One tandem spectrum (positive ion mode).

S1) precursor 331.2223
101.0584=12|112.0764=5|129.1021=4 <C6H13N2O+>|136.0769=6|149.0720=3|154.1225=48 <C9H16NO+>|155.1265=7|159.0921=4|166.0301=6|172.1327=100 <C9H18NO2+>|173.1361=19|180.0342=16|181.0419=8|198.0587=4|231.1712=4|287.1517=4|314.0965=7|331.2249=6 <precursor>
Ion C16H31N2O5+, likely [M+H]+ of C16H30N2O5; structure open. It comes off at 183 s.

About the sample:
Organisms in the study include: Homo sapiens, Rattus norvegicus
Instrument: maXis
Preparation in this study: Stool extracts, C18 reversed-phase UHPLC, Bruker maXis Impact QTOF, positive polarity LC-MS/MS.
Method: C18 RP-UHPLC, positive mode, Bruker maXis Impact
Material: stool
Study: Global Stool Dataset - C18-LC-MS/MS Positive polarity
